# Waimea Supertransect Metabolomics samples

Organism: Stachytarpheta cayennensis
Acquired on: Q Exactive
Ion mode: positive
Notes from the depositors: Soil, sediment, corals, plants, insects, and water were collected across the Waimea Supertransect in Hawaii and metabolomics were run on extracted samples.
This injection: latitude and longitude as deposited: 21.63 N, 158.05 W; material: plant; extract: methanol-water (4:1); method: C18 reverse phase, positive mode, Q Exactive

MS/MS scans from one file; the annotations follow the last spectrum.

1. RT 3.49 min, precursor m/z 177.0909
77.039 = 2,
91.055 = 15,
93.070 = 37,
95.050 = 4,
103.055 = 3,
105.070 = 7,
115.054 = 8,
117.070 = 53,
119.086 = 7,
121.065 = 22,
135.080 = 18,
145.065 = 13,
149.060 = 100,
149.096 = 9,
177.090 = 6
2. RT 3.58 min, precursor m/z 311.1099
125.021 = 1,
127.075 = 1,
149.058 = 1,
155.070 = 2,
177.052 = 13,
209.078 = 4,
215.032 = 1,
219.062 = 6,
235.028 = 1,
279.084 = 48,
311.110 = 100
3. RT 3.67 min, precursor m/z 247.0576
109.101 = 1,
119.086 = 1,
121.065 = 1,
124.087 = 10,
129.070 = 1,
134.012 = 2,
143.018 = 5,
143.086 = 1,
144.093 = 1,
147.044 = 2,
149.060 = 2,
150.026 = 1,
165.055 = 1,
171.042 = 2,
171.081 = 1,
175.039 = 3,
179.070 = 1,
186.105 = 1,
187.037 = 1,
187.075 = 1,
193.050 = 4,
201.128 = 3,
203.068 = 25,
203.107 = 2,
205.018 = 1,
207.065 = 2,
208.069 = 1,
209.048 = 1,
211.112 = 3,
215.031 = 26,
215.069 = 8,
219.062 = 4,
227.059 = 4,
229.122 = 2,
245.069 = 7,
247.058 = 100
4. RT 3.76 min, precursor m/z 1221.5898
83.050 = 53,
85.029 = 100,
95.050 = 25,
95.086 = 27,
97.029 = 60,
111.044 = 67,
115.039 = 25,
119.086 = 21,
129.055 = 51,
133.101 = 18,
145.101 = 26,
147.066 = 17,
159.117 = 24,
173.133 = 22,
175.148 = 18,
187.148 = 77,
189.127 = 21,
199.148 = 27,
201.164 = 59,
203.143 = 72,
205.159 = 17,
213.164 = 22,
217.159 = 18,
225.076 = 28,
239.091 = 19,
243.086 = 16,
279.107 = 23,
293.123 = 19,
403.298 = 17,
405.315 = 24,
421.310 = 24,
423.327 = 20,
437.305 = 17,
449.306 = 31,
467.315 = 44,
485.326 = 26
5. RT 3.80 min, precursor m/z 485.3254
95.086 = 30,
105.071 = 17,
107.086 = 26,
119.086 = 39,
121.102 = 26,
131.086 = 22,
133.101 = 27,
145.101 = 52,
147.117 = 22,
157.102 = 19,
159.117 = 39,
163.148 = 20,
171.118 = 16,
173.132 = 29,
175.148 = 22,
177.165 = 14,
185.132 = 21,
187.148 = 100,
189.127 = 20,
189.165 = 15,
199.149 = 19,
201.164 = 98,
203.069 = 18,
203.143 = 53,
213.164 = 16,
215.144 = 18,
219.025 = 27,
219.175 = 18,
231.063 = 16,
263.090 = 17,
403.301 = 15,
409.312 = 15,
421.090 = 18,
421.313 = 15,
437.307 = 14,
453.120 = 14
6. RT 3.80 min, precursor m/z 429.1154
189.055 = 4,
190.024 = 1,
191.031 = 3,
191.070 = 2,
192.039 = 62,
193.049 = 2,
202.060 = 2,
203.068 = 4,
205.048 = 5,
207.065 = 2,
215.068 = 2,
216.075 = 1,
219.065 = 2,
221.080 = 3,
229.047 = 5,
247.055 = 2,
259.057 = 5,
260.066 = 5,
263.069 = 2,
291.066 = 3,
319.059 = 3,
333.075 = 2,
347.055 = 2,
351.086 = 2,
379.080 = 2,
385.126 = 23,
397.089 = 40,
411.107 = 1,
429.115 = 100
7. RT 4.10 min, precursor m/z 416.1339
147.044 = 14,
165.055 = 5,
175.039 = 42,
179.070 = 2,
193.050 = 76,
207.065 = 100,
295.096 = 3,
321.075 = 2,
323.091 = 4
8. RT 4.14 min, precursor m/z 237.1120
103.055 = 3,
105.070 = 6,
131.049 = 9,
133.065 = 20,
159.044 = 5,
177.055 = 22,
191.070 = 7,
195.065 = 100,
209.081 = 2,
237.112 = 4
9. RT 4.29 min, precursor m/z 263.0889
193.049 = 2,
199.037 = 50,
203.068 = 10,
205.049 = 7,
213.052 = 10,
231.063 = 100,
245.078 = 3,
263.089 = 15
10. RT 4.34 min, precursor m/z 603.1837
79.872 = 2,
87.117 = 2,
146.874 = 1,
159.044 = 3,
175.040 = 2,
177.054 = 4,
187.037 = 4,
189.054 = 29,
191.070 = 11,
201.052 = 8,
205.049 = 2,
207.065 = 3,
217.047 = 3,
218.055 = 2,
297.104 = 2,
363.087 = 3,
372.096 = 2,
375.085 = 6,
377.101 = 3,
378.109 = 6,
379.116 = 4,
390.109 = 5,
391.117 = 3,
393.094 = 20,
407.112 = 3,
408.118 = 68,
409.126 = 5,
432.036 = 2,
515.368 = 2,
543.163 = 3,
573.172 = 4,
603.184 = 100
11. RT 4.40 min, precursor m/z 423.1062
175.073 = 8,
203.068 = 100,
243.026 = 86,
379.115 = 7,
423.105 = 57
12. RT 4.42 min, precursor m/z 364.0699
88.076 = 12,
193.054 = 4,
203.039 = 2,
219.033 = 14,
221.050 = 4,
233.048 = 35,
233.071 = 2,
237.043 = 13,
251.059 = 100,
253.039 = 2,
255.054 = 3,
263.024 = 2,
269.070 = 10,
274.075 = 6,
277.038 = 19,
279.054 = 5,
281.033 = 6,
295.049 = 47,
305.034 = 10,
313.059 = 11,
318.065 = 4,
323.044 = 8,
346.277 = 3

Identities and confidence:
1 (177.0909): The ion is C11H13O2+. Estimated probability 1.00.
Peak assignments: m/z 177.090 precursor | m/z 149.096 C10H13O+ (CO lost) | m/z 149.060 C9H9O2+ (C2H4 lost) | m/z 145.065 C10H9O+ (CH4O lost) | m/z 135.080 C9H11O+ (C2H2O lost) | m/z 121.065 C8H9O+ (C3H4O lost) | m/z 119.086 C9H11+ (C2H2O2 lost) | m/z 117.070 C9H9+ (C2H4O2 lost) | m/z 115.054 C9H7+ (C2H6O2 lost) | m/z 105.070 C8H9+ (C3H4O2 lost) | m/z 95.050 C6H7O+ (C5H6O lost) | m/z 93.070 C7H9+ (C4H4O2 lost) | m/z 91.055 C7H7+ (C4H6O2 lost)
2 (311.1099): Likely formula C13H20O7 ([M+Na]+, ion C13H20NaO7+).
Peak assignments: m/z 311.110 precursor | m/z 279.084 C12H16NaO6+ (CH4O lost) | m/z 219.062 C10H12NaO4+ (C3H8O3 lost) | m/z 209.078 C9H14NaO4+ | m/z 177.052 C8H10NaO3+ | m/z 155.070 C8H11O3+
3 (247.0576): Likely formula C11H12O5 ([M+Na]+, ion C11H12NaO5+).
Peak assignments: m/z 247.058 precursor | m/z 215.031 C10H8NaO4+ (CH4O lost) | m/z 207.065 C11H11O4+ (HNaO lost) | m/z 203.068 C10H12NaO3+ (CO2 lost) | m/z 193.050 C10H9O4+ (CH3NaO lost) | m/z 187.037 C9H8NaO3+ (C2H4O2 lost) | m/z 179.070 C10H11O3+ (CHNaO2 lost) | m/z 175.039 C10H7O3+ (CH5NaO2 lost) | m/z 171.042 C9H8NaO2+ (C2H4O3 lost) | m/z 149.060 C9H9O2+ (C2H3NaO3 lost) | m/z 147.044 C9H7O2+
Structure candidates for C11H12O5 [M+Na]+, most likely first: Elenolide, CC=C(C=O)C1CC(=O)OC=C1C(=O)OC (0.10) | something else (0.90)
4 (1221.5898): The ion is C58H93O27+. Likely class: Prenol lipids.
Peak assignments: m/z 485.326 C30H45O5+ | m/z 467.315 C30H43O4+ | m/z 449.306 C30H41O3+ | m/z 437.305 C29H41O3+ | m/z 423.327 C29H43O2+ | m/z 421.310 C29H41O2+ | m/z 405.315 C29H41O+ | m/z 279.107 C11H19O8+ | m/z 239.091 C12H15O5+ | m/z 225.076 C11H13O5+ | m/z 217.159 C15H21O+ | m/z 213.164 C16H21+ | m/z 205.159 C14H21O+ | m/z 203.143 C14H19O+ | m/z 201.164 C15H21+ | m/z 199.148 C15H19+ | m/z 189.127 C13H17O+ | m/z 187.148 C14H19+ | m/z 175.148 C13H19+ | m/z 173.133 C13H17+ | m/z 159.117 C12H15+ | m/z 147.066 C6H11O4+ | m/z 145.101 C11H13+ | m/z 133.101 C10H13+ | m/z 129.055 C6H9O3+ | m/z 119.086 C9H11+ | m/z 115.039 C5H7O3+ | m/z 111.044 C6H7O2+ | m/z 97.029 C5H5O2+ | m/z 95.086 C7H11+ | m/z 95.050 C6H7O+ | m/z 85.029 C4H5O2+ | m/z 83.050 C5H7O+
5 (485.3254): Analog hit: ilexgeninA | CC1CCC2(C(=O)O)CCC3(C)C(=CCC4C5(C)CCC(O)C(C)(C(=O)O)C5CCC43C)C2C1(C)O | [M+H]+ | delta -18.0106 | -H2O. 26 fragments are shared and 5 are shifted. That gives C30H45O5+. The scaffold is a hypothesis. Co-elutes with 4, which gives this ion as a fragment: possibly formed in the source.
Peak assignments: m/z 403.301 C29H39O+ (CH6O4 lost) | m/z 219.175 C15H23O+ | m/z 213.164 C16H21+ | m/z 203.143 C14H19O+ | m/z 201.164 C15H21+ | m/z 199.149 C15H19+ | m/z 189.165 C14H21+ | m/z 187.148 C14H19+ | m/z 185.132 C14H17+ | m/z 177.165 C13H21+ | m/z 175.148 C13H19+ | m/z 173.132 C13H17+ | m/z 171.118 C13H15+ | m/z 163.148 C12H19+ | m/z 159.117 C12H15+ | m/z 157.102 C12H13+ | m/z 147.117 C11H15+ | m/z 145.101 C11H13+ | m/z 133.101 C10H13+ | m/z 131.086 C10H11+ | m/z 121.102 C9H13+ | m/z 119.086 C9H11+ | m/z 107.086 C8H11+ | m/z 105.071 C8H9+ | m/z 95.086 C7H11+
6 (429.1154): Likely formula C20H22O9 ([M+Na]+, ion C20H22NaO9+).
Peak assignments: m/z 429.115 precursor | m/z 397.089 C19H18NaO8+ (CH4O lost) | m/z 385.126 C19H22NaO7+ (CO2 lost) | m/z 291.066 C18H11O4+ | m/z 229.047 C11H10NaO4+ | m/z 205.048 C9H10NaO4+ | m/z 203.068 C10H12NaO3+ | m/z 192.039 C8H9NaO4+• | m/z 191.031 C8H8NaO4+ | m/z 189.055 C11H9O3+
7 (416.1339): The ion is C21H22NO8+. Estimated probability 0.94.
Peak assignments: m/z 323.091 C19H15O5+ (C2H7NO3 lost) | m/z 207.065 C11H11O4+ | m/z 193.050 C10H9O4+ | m/z 175.039 C10H7O3+ | m/z 165.055 C9H9O3+ | m/z 147.044 C9H7O2+
8 (237.1120): Likely formula C13H16O4 ([M+H]+, ion C13H17O4+).
Peak assignments: m/z 237.112 precursor | m/z 195.065 C10H11O4+ (C3H6 lost) | m/z 191.070 C11H11O3+ (C2H6O lost) | m/z 177.055 C10H9O3+ (C3H8O lost) | m/z 159.044 C10H7O2+ (C3H10O2 lost) | m/z 133.065 C9H9O+ | m/z 131.049 C9H7O+ | m/z 105.070 C8H9+
9 (263.0889): The ion is C12H16NaO5+. Another ion of the same compound would help confirm this.
Peak assignments: m/z 263.089 precursor | m/z 231.063 C11H12NaO4+ (CH4O lost) | m/z 203.068 C10H12NaO3+ (C2H4O2 lost)
10 (603.1837): Likely formula C31H32O11 ([M+Na]+, ion C31H32NaO11+). Likely class: 2-arylbenzofuran flavonoids. Estimated probability 0.96.
Peak assignments: m/z 603.184 precursor | m/z 543.163 C29H28NaO9+ (C2H4O2 lost) | m/z 409.126 C21H22NaO7+ | m/z 408.118 C21H21NaO7+• | m/z 379.116 C20H20NaO6+ | m/z 377.101 C20H18NaO6+ | m/z 375.085 C20H16NaO6+ | m/z 217.047 C10H10NaO4+ | m/z 207.065 C11H11O4+ | m/z 201.052 C10H10NaO3+ | m/z 191.070 C11H11O3+ | m/z 189.054 C11H9O3+ | m/z 187.037 C9H8NaO3+ | m/z 159.044 C10H7O2+
Structure candidates for C31H32O11 [M+Na]+, most likely first: COc1cc(C(=O)C(CO)Oc2c(OC)cc(C3Oc4c(OC)cc(C=CC=O)cc4C3CO)cc2OC)ccc1O (in silico) (0.16) | something else (0.84)
11 (423.1062): Likely formula C21H20O8 ([M+Na]+, ion C21H20NaO8+).
Peak assignments: m/z 423.105 precursor | m/z 379.115 C20H20NaO6+ (CO2 lost) | m/z 243.026 C11H8NaO5+ | m/z 203.068 C10H12NaO3+ | m/z 175.073 C9H12NaO2+
12 (364.0699): The ion is best explained as C13H18NO9S+.
Peak assignments: m/z 323.044 C11H15O9S+ (C2H3N lost) | m/z 305.034 C11H13O8S+ (C2H5NO lost) | m/z 295.049 C10H15O8S+ (C3H3NO lost) | m/z 281.033 C9H13O8S+ (C4H5NO lost) | m/z 279.054 C10H15O7S+ (C3H3NO2 lost) | m/z 277.038 C10H13O7S+ (C3H5NO2 lost) | m/z 274.075 C11H16NO5S+ (C2H2O4 lost) | m/z 251.059 C9H15O6S+ | m/z 237.043 C8H13O6S+ | m/z 233.048 C9H13O5S+ | m/z 219.033 C8H11O5S+ | m/z 88.076 C4H10NO+
